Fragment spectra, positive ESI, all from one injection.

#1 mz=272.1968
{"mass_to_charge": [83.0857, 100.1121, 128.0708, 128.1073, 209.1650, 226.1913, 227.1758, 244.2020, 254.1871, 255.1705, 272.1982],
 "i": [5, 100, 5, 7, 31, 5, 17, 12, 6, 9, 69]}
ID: C13H26N3O3+; most likely C13H25N3O3 as [M+H]+. No structure assigned. (p = 0.80). RT = 2.2 min.
Peaks:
  272.1982: precursor
  255.1705: C13H23N2O3+ (NH3 lost)
  254.1871: C13H24N3O2+ (H2O lost)
  244.2020: C12H26N3O2+ (CO lost)
  227.1758: C12H23N2O2+ (CH3NO lost)
  226.1913: C12H24N3O+ (CH2O2 lost)
  209.1650: C12H21N2O+ (CH5NO2 lost)
  128.1073: C7H14NO+ (C6H12N2O2 lost)
  128.0708: C6H10NO2+ (C7H16N2O lost)
  100.1121: C6H14N+ (C7H12N2O3 lost)
  83.0857: C6H11+ (C7H15N3O3 lost)

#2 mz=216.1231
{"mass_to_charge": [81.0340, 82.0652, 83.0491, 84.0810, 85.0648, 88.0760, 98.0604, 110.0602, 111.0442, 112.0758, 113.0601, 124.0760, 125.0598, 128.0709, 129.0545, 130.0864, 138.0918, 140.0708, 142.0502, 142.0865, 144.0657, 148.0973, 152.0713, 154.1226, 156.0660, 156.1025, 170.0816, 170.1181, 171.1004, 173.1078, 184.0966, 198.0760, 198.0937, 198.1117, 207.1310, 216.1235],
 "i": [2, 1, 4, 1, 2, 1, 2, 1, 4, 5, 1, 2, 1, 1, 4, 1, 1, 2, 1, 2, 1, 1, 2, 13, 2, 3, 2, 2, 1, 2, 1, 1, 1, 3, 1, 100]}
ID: C10H18NO4+; most likely C10H17NO4 as [M+H]+. No structure assigned. (p = 0.83). RT = 2.2 min.
Peaks:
  216.1235: precursor
  198.1117: C10H16NO3+ (H2O lost)
  184.0966: C9H14NO3+ (CH4O lost)
  170.1181: C9H16NO2+ (CH2O2 lost)
  170.0816: C8H12NO3+ (C2H6O lost)
  156.1025: C8H14NO2+ (C2H4O2 lost)
  156.0660: C7H10NO3+ (C3H8O lost)
  154.1226: C9H16NO+ (CH2O3 lost)
  152.0713: C8H10NO2+ (C2H8O2 lost)
  148.0973: C6H14NO3+ (C4H4O lost)
  144.0657: C6H10NO3+ (C4H8O lost)
  142.0865: C7H12NO2+ (C3H6O2 lost)
  142.0502: C6H8NO3+ (C4H10O lost)
  140.0708: C7H10NO2+ (C3H8O2 lost)
  138.0918: C8H12NO+ (C2H6O3 lost)
  130.0864: C6H12NO2+ (C4H6O2 lost)
  129.0545: C6H9O3+ (C4H9NO lost)
  128.0709: C6H10NO2+ (C4H8O2 lost)
  125.0598: C7H9O2+ (C3H9NO2 lost)
  124.0760: C7H10NO+ (C3H8O3 lost)
  113.0601: C6H9O2+ (C4H9NO2 lost)
  112.0758: C6H10NO+ (C4H8O3 lost)
  111.0442: C6H7O2+ (C4H11NO2 lost)
  110.0602: C6H8NO+ (C4H10O3 lost)
  98.0604: C5H8NO+ (C5H10O3 lost)
  88.0760: C4H10NO+ (C6H8O3 lost)
  85.0648: C5H9O+ (C5H9NO3 lost)
  84.0810: C5H10N+ (C5H8O4 lost)
  83.0491: C5H7O+ (C5H11NO3 lost)
  82.0652: C5H8N+ (C5H10O4 lost)
  81.0340: C5H5O+ (C5H13NO3 lost)

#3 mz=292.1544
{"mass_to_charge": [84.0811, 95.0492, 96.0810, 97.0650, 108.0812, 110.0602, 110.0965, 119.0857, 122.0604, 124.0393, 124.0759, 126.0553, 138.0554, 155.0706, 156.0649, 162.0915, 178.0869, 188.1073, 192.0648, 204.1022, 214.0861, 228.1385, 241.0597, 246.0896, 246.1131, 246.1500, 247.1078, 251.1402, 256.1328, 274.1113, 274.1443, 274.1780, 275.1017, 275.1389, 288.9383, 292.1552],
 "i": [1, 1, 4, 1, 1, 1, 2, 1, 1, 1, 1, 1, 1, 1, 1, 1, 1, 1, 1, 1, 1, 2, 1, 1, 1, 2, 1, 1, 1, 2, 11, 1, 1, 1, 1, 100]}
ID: C16H22NO4+; most likely C16H21NO4 as [M+H]+. No structure assigned. (p = 0.73). RT = 2.2 min.
Peaks:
  292.1552: precursor
  274.1443: C16H20NO3+ (H2O lost)
  256.1328: C16H18NO2+ (2 H2O lost)
  246.1500: C15H20NO2+ (CH2O2 lost)
  246.1131: C14H16NO3+ (C2H6O lost)
  228.1385: C15H18NO+ (CH2O2 + H2O lost)
  214.0861: C13H12NO2+ (C3H10O2 lost)
  204.1022: C12H14NO2+ (C4H8O2 lost)
  192.0648: C10H10NO3+ (C6H12O lost)
  188.1073: C12H14NO+ (C4H8O3 lost)
  178.0869: C10H12NO2+ (C6H10O2 lost)
  162.0915: C10H12NO+ (C6H10O3 lost)
  156.0649: C7H10NO3+ (C9H12O lost)
  155.0706: C8H11O3+ (C8H11NO lost)
  138.0554: C7H8NO2+ (C9H14O2 lost)
  126.0553: C6H8NO2+ (C10H14O2 lost)
  124.0759: C7H10NO+ (C9H12O3 lost)
  124.0393: C6H6NO2+ (C10H16O2 lost)
  122.0604: C7H8NO+ (C9H14O3 lost)
  119.0857: C9H11+ (C7H11NO4 lost)
  110.0965: C7H12N+ (C9H10O4 lost)
  110.0602: C6H8NO+ (C10H14O3 lost)
  108.0812: C7H10N+ (C9H12O4 lost)
  97.0650: C6H9O+ (C10H13NO3 lost)
  96.0810: C6H10N+ (C10H12O4 lost)
  95.0492: C6H7O+ (C10H15NO3 lost)
  84.0811: C5H10N+

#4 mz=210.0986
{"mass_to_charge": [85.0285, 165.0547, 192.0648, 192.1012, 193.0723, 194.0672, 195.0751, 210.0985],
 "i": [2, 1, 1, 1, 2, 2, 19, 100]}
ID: Ion formula probably C8H12N5O2+. (p = 0.71). RT = 2.2 min.
Peaks:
  210.0985: precursor
  195.0751: C7H9N5O2+•
  194.0672: C7H8N5O2+ (CH4 lost)
  193.0723: C8H9N4O2+ (NH3 lost)
  85.0285: C4H5O2+ (C4H7N5 lost)

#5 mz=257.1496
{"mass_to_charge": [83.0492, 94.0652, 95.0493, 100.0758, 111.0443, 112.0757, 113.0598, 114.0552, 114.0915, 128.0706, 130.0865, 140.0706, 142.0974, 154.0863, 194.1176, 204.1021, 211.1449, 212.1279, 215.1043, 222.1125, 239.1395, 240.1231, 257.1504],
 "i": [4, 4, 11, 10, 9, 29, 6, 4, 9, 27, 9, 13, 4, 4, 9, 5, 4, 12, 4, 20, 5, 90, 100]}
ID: Composition C12H21N2O4+; not identified further. (p = 0.99). RT = 2.2 min.
Peaks:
  257.1504: precursor
  240.1231: C12H18NO4+ (NH3 lost)
  239.1395: C12H19N2O3+ (H2O lost)
  222.1125: C12H16NO3+ (H2O + NH3 lost)
  212.1279: C11H18NO3+ (CH3NO lost)
  211.1449: C11H19N2O2+ (CH2O2 lost)
  204.1021: C12H14NO2+ (2 H2O + NH3 lost)
  194.1176: C11H16NO2+ (CH5NO2 lost)
  154.0863: C8H12NO2+ (C4H9NO2 lost)
  140.0706: C7H10NO2+ (C5H11NO2 lost)
  130.0865: C6H12NO2+ (C6H9NO2 lost)
  128.0706: C6H10NO2+ (C6H11NO2 lost)
  114.0915: C6H12NO+ (C6H9NO3 lost)
  114.0552: C5H8NO2+ (C7H13NO2 lost)
  113.0598: C6H9O2+ (C6H12N2O2 lost)
  112.0757: C6H10NO+ (C6H11NO3 lost)
  111.0443: C6H7O2+ (C6H14N2O2 lost)
  100.0758: C5H10NO+ (C7H11NO3 lost)
  95.0493: C6H7O+ (C6H14N2O3 lost)
  94.0652: C6H8N+ (C6H13NO4 lost)
  83.0492: C5H7O+ (C7H14N2O3 lost)

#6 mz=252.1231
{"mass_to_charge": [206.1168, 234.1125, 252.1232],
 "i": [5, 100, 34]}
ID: C13H18NO4+; most likely C13H17NO4 as [M+H]+. No structure assigned. (p = 0.95). RT = 2.3 min.
Peaks:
  252.1232: precursor
  234.1125: C13H16NO3+ (H2O lost)
  206.1168: C12H16NO2+ (CH2O2 lost)

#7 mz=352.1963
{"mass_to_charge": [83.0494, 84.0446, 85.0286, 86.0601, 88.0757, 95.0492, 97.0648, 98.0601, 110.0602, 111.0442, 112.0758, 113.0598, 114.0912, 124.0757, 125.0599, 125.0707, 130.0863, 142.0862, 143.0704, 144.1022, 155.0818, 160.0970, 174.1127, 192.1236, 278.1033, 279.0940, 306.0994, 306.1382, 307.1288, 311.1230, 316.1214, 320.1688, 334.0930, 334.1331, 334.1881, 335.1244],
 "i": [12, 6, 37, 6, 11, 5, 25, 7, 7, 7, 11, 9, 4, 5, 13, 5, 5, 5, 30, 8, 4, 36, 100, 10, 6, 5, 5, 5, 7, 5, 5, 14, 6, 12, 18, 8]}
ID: Ion formula probably C15H30NO8+. (p = 0.90). RT = 2.3 min.
Peaks:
  192.1236: C8H18NO4+ (C7H12O4 lost)
  174.1127: C8H16NO3+ (C7H14O5 lost)
  160.0970: C7H14NO3+ (C8H16O5 lost)
  144.1022: C7H14NO2+
  143.0704: C7H11O3+
  142.0862: C7H12NO2+
  130.0863: C6H12NO2+
  125.0599: C7H9O2+
  124.0757: C7H10NO+
  114.0912: C6H12NO+
  113.0598: C6H9O2+
  112.0758: C6H10NO+
  111.0442: C6H7O2+
  110.0602: C6H8NO+
  98.0601: C5H8NO+
  97.0648: C6H9O+
  95.0492: C6H7O+
  88.0757: C4H10NO+
  86.0601: C4H8NO+
  85.0286: C4H5O2+
  84.0446: C4H6NO+
  83.0494: C5H7O+

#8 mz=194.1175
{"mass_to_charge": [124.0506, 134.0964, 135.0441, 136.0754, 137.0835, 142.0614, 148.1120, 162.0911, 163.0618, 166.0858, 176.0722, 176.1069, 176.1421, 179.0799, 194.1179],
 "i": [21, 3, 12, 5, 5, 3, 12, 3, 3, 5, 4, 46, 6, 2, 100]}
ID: C11H16NO2+; most likely C11H15NO2 as [M+H]+. No structure assigned. (p = 0.91). RT = 2.3 min.
Peaks:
  194.1179: precursor
  176.1069: C11H14NO+ (H2O lost)
  166.0858: C9H12NO2+ (C2H4 lost)
  162.0911: C10H12NO+ (CH4O lost)
  148.1120: C10H14N+ (CH2O2 lost)
  137.0835: C8H11NO+•
  136.0754: C8H10NO+ (C3H6O lost)
  135.0441: C8H7O2+ (C3H9N lost)
  134.0964: C9H12N+ (C2H4O2 lost)

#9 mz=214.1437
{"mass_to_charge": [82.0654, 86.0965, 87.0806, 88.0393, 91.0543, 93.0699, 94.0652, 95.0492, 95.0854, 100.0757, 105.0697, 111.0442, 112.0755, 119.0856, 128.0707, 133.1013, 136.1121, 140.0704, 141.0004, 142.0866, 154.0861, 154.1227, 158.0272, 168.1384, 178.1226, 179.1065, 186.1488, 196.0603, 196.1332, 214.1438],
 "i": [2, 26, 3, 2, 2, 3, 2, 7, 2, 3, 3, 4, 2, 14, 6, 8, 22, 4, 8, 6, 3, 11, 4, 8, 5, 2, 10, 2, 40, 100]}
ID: Composition C11H20NO3+; not identified further. (p = 1.00). RT = 2.4 min.
Peaks:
  214.1438: precursor
  196.1332: C11H18NO2+ (H2O lost)
  186.1488: C10H20NO2+ (CO lost)
  179.1065: C11H15O2+ (H2O + NH3 lost)
  178.1226: C11H16NO+ (2 H2O lost)
  168.1384: C10H18NO+ (CH2O2 lost)
  154.1227: C9H16NO+ (C2H4O2 lost)
  154.0861: C8H12NO2+ (C3H8O lost)
  142.0866: C7H12NO2+ (C4H8O lost)
  140.0704: C7H10NO2+ (C4H10O lost)
  136.1121: C9H14N+ (C2H6O3 lost)
  133.1013: C10H13+ (CH7NO3 lost)
  128.0707: C6H10NO2+ (C5H10O lost)
  119.0856: C9H11+ (C2H9NO3 lost)
  112.0755: C6H10NO+ (C5H10O2 lost)
  111.0442: C6H7O2+ (C5H13NO lost)
  105.0697: C8H9+ (C3H11NO3 lost)
  100.0757: C5H10NO+ (C6H10O2 lost)
  95.0854: C7H11+ (C4H9NO3 lost)
  95.0492: C6H7O+ (C5H13NO2 lost)
  94.0652: C6H8N+ (C5H12O3 lost)
  93.0699: C7H9+ (C4H11NO3 lost)
  91.0543: C7H7+ (C4H13NO3 lost)
  88.0393: C3H6NO2+ (C8H14O lost)
  87.0806: C5H11O+ (C6H9NO2 lost)
  86.0965: C5H12N+ (C6H8O3 lost)
  82.0654: C5H8N+ (C6H12O3 lost)

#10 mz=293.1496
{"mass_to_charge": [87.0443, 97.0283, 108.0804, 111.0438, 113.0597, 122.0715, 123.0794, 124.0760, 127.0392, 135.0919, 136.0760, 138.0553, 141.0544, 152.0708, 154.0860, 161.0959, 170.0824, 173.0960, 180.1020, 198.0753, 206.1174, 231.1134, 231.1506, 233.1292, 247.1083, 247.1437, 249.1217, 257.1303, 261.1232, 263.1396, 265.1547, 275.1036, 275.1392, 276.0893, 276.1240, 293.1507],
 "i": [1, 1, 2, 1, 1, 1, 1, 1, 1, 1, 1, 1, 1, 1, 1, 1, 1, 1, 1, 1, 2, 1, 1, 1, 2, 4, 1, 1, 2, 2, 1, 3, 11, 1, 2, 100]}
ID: Composition C15H21N2O4+; not identified further. (p = 0.94). RT = 2.4 min.
Peaks:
  293.1507: precursor
  276.1240: C15H18NO4+ (NH3 lost)
  275.1392: C15H19N2O3+ (H2O lost)
  265.1547: C14H21N2O3+ (CO lost)
  263.1396: C14H19N2O3+ (CH2O lost)
  261.1232: C14H17N2O3+ (CH4O lost)
  247.1437: C14H19N2O2+ (CH2O2 lost)
  247.1083: C13H15N2O3+ (C2H6O lost)
  233.1292: C13H17N2O2+ (C2H4O2 lost)
  231.1134: C13H15N2O2+ (C2H6O2 lost)
  206.1174: C12H16NO2+ (C3H5NO2 lost)
  198.0753: C9H12NO4+ (C6H9N lost)
  180.1020: C10H14NO2+ (C5H7NO2 lost)
  173.0960: C12H13O+ (C3H8N2O3 lost)
  161.0959: C11H13O+ (C4H8N2O3 lost)
  154.0860: C8H12NO2+ (C7H9NO2 lost)
  152.0708: C8H10NO2+ (C7H11NO2 lost)
  141.0544: C7H9O3+ (C8H12N2O lost)
  138.0553: C7H8NO2+ (C8H13NO2 lost)
  136.0760: C8H10NO+ (C7H11NO3 lost)
  135.0919: C8H11N2+ (C7H10O4 lost)
  127.0392: C6H7O3+ (C9H14N2O lost)
  124.0760: C7H10NO+ (C8H11NO3 lost)
  113.0597: C6H9O2+ (C9H12N2O2 lost)
  111.0438: C6H7O2+ (C9H14N2O2 lost)
  108.0804: C7H10N+ (C8H11NO4 lost)
  97.0283: C5H5O2+ (C10H16N2O2 lost)
  87.0443: C4H7O2+

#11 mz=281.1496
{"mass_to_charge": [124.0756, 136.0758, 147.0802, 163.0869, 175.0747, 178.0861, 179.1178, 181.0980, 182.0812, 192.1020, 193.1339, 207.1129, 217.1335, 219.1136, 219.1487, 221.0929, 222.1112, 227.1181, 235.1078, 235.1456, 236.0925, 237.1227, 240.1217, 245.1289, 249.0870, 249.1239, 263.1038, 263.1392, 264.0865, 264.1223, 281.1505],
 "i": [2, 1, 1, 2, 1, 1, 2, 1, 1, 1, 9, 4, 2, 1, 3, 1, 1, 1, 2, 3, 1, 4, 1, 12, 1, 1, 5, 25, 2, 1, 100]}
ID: Composition C14H21N2O4+; not identified further. (p = 0.97). RT = 2.4 min.
Peaks:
  281.1505: precursor
  264.1223: C14H18NO4+ (NH3 lost)
  263.1392: C14H19N2O3+ (H2O lost)
  249.1239: C13H17N2O3+ (CH4O lost)
  245.1289: C14H17N2O2+ (2 H2O lost)
  237.1227: C12H17N2O3+ (C2H4O lost)
  236.0925: C12H14NO4+ (C2H7N lost)
  235.1078: C12H15N2O3+ (C2H6O lost)
  227.1181: C14H15N2O+ (3 H2O lost)
  221.0929: C11H13N2O3+ (C3H8O lost)
  219.1487: C13H19N2O+ (CH2O3 lost)
  219.1136: C12H15N2O2+ (C2H6O2 lost)
  217.1335: C13H17N2O+ (CH2O2 + H2O lost)
  207.1129: C11H15N2O2+ (C3H6O2 lost)
  193.1339: C11H17N2O+ (C3H4O3 lost)
  192.1020: C11H14NO2+ (C3H7NO2 lost)
  182.0812: C9H12NO3+ (C5H9NO lost)
  181.0980: C9H13N2O2+ (C5H8O2 lost)
  179.1178: C10H15N2O+ (C4H6O3 lost)
  178.0861: C10H12NO2+ (C4H9NO2 lost)
  175.0747: C11H11O2+ (C3H10N2O2 lost)
  163.0869: C9H11N2O+ (C5H10O3 lost)
  147.0802: C10H11O+ (C4H10N2O3 lost)
  136.0758: C8H10NO+ (C6H11NO3 lost)
  124.0756: C7H10NO+ (C7H11NO3 lost)

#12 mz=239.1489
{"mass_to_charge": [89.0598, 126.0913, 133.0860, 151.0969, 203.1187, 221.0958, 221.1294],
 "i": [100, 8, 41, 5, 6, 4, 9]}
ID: C10H23O6+; most likely C10H22O6 as [M+H]+. No structure assigned. Likely class: Organooxygen compounds. (p = 0.98). RT = 2.4 min.
Peaks:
  151.0969: C6H15O4+ (C4H8O2 lost)
  133.0860: C6H13O3+ (C4H10O3 lost)
  89.0598: C4H9O2+ (C6H14O4 lost)
Structure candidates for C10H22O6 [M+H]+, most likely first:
  0.30 pentaethylene glycol, OCCOCCOCCOCCOCCO
  0.70 not listed

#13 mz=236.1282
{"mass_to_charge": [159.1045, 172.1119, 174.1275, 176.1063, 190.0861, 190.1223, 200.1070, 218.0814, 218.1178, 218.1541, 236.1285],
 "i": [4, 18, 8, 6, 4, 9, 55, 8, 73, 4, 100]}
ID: C13H18NO3+; most likely C13H17NO3 as [M+H]+. No structure assigned. (p = 0.92). RT = 2.4 min.
Peaks:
  236.1285: precursor
  218.1178: C13H16NO2+ (H2O lost)
  200.1070: C13H14NO+ (2 H2O lost)
  190.1223: C12H16NO+ (CH2O2 lost)
  190.0861: C11H12NO2+ (C2H6O lost)
  176.1063: C11H14NO+ (C2H4O2 lost)
  174.1275: C12H16N+ (CH2O3 lost)
  172.1119: C12H14N+ (CH2O2 + H2O lost)
Structure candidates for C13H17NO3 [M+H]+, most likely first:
  0.08 Virosine B, O=C1C=C2CC3C(O)CC2(O1)C1CCCCN31
  0.04 O=C1C=C2CC(O)C3CC2(O1)C1CCCCN31
  0.88 not listed

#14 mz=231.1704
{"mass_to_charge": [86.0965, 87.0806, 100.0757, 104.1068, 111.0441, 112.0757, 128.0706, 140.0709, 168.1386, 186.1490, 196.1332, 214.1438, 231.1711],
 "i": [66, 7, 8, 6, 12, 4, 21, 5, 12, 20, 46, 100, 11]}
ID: C11H23N2O3+; most likely C11H22N2O3 as [M+H]+. No structure assigned. (p = 0.72). RT = 2.4 min.
Peaks:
  231.1711: precursor
  214.1438: C11H20NO3+ (NH3 lost)
  196.1332: C11H18NO2+ (H2O + NH3 lost)
  186.1490: C10H20NO2+ (CH3NO lost)
  168.1386: C10H18NO+ (CH5NO2 lost)
  128.0706: C6H10NO2+ (C5H13NO lost)
  112.0757: C6H10NO+ (C5H13NO2 lost)
  111.0441: C6H7O2+ (C5H16N2O lost)
  104.1068: C5H14NO+ (C6H9NO2 lost)
  100.0757: C5H10NO+ (C6H13NO2 lost)
  87.0806: C5H11O+ (C6H12N2O2 lost)
  86.0965: C5H12N+ (C6H11NO3 lost)
Structure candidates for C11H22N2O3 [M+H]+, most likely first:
  0.14 NC(=O)CCCCC(=O)NCCCCCO (in silico)
  0.86 not listed

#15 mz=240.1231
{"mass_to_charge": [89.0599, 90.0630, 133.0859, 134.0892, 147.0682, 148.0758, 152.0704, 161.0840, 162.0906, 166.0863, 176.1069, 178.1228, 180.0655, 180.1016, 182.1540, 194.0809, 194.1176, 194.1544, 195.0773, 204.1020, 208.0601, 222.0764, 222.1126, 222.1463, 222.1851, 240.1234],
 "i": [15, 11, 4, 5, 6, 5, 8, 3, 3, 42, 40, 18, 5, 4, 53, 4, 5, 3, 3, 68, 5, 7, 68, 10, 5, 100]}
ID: C12H18NO4+; most likely C12H17NO4 as [M+H]+. No structure assigned. (p = 0.93). RT = 2.4 min.
Peaks:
  240.1234: precursor
  222.1126: C12H16NO3+ (H2O lost)
  204.1020: C12H14NO2+ (2 H2O lost)
  194.1176: C11H16NO2+ (CH2O2 lost)
  194.0809: C10H12NO3+ (C2H6O lost)
  180.1016: C10H14NO2+ (C2H4O2 lost)
  180.0655: C9H10NO3+ (C3H8O lost)
  178.1228: C11H16NO+ (CH2O3 lost)
  176.1069: C11H14NO+ (CH2O2 + H2O lost)
  166.0863: C9H12NO2+ (C3H6O2 lost)
  162.0906: C10H12NO+ (C2H6O3 lost)
  152.0704: C8H10NO2+ (C4H8O2 lost)
  148.0758: C9H10NO+ (C3H8O3 lost)
  133.0859: C6H13O3+ (C6H5NO lost)
  89.0599: C4H9O2+ (C8H9NO2 lost)

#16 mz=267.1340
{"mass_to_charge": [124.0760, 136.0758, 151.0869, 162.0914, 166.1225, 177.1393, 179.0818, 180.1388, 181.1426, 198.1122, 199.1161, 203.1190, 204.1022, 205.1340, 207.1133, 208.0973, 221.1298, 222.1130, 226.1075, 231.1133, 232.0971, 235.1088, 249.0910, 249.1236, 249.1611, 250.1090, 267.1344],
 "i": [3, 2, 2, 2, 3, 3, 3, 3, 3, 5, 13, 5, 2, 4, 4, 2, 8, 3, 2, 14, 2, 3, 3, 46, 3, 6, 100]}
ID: C13H19N2O4+; most likely C13H18N2O4 as [M+H]+. No structure assigned. (p = 0.73). RT = 2.5 min.
Peaks:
  267.1344: precursor
  249.1236: C13H17N2O3+ (H2O lost)
  235.1088: C12H15N2O3+ (CH4O lost)
  232.0971: C13H14NO3+ (H2O + NH3 lost)
  231.1133: C13H15N2O2+ (2 H2O lost)
  226.1075: C11H16NO4+ (C2H3N lost)
  222.1130: C12H16NO3+ (CH3NO lost)
  208.0973: C11H14NO3+ (C2H5NO lost)
  207.1133: C11H15N2O2+ (C2H4O2 lost)
  205.1340: C12H17N2O+ (CH2O3 lost)
  204.1022: C12H14NO2+ (CH5NO2 lost)
  198.1122: C10H16NO3+ (C3H3NO lost)
  180.1388: C11H18NO+ (C2HNO3 lost)
  179.0818: C9H11N2O2+ (C4H8O2 lost)
  177.1393: C11H17N2+ (C2H2O4 lost)
  166.1225: C10H16NO+ (C3H3NO3 lost)
  162.0914: C10H12NO+ (C3H7NO3 lost)
  151.0869: C8H11N2O+ (C5H8O3 lost)
  136.0758: C8H10NO+ (C5H9NO3 lost)
  124.0760: C7H10NO+ (C6H9NO3 lost)

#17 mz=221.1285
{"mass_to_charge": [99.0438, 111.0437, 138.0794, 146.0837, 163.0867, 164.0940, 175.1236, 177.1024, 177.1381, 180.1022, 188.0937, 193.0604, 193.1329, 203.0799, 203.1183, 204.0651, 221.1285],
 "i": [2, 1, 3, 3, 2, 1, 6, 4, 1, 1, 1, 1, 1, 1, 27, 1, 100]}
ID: Composition C12H17N2O2+; not identified further. (p = 1.00). RT = 2.5 min.
Peaks:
  221.1285: precursor
  203.1183: C12H15N2O+ (H2O lost)
  193.1329: C11H17N2O+ (CO lost)
  180.1022: C10H14NO2+ (C2H3N lost)
  177.1381: C11H17N2+ (CO2 lost)
  177.1024: C10H13N2O+ (C2H4O lost)
  175.1236: C11H15N2+ (CH2O2 lost)
  163.0867: C9H11N2O+ (C3H6O lost)
  111.0437: C6H7O2+ (C6H10N2 lost)
  99.0438: C5H7O2+ (C7H10N2 lost)

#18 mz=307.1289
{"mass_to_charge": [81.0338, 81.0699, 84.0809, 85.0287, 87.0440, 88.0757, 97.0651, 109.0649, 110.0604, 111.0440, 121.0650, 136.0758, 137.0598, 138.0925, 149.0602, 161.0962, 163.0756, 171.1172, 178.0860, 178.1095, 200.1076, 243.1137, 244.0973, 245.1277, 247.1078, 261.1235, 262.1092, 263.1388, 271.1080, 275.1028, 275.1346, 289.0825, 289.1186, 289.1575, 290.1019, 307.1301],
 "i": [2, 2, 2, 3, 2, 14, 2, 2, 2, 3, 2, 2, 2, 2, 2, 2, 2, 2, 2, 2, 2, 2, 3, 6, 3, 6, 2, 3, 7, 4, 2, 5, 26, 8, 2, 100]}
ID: Composition C15H19N2O5+; not identified further. (p = 0.99). RT = 2.5 min.
Peaks:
  307.1301: precursor
  290.1019: C15H16NO5+ (NH3 lost)
  289.1186: C15H17N2O4+ (H2O lost)
  275.1028: C14H15N2O4+ (CH4O lost)
  271.1080: C15H15N2O3+ (2 H2O lost)
  263.1388: C14H19N2O3+ (CO2 lost)
  261.1235: C14H17N2O3+ (CH2O2 lost)
  247.1078: C13H15N2O3+ (C2H4O2 lost)
  245.1277: C14H17N2O2+ (CH2O3 lost)
  244.0973: C14H14NO3+ (CH5NO2 lost)
  243.1137: C14H15N2O2+ (CH2O2 + H2O lost)
  200.1076: C13H14NO+ (C2H5NO4 lost)
  178.0860: C10H12NO2+ (C5H7NO3 lost)
  171.1172: C13H15+ (C2H4N2O5 lost)
  163.0756: C10H11O2+ (C5H8N2O3 lost)
  161.0962: C11H13O+ (C4H6N2O4 lost)
  149.0602: C9H9O2+ (C6H10N2O3 lost)
  137.0598: C8H9O2+ (C7H10N2O3 lost)
  136.0758: C8H10NO+ (C7H9NO4 lost)
  121.0650: C8H9O+ (C7H10N2O4 lost)
  111.0440: C6H7O2+ (C9H12N2O3 lost)
  110.0604: C6H8NO+ (C9H11NO4 lost)
  109.0649: C7H9O+ (C8H10N2O4 lost)
  97.0651: C6H9O+
  88.0757: C4H10NO+
  87.0440: C4H7O2+
  85.0287: C4H5O2+
  84.0809: C5H10N+
  81.0699: C6H9+
  81.0338: C5H5O+

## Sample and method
Source given for the study: environmental samples
Mass spectrometer: Q Exactive
Material: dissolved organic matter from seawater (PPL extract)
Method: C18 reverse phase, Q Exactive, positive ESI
Extract: solid phase extraction (PPL), methanol
Data set: Lab ETNP 2017 and 2018
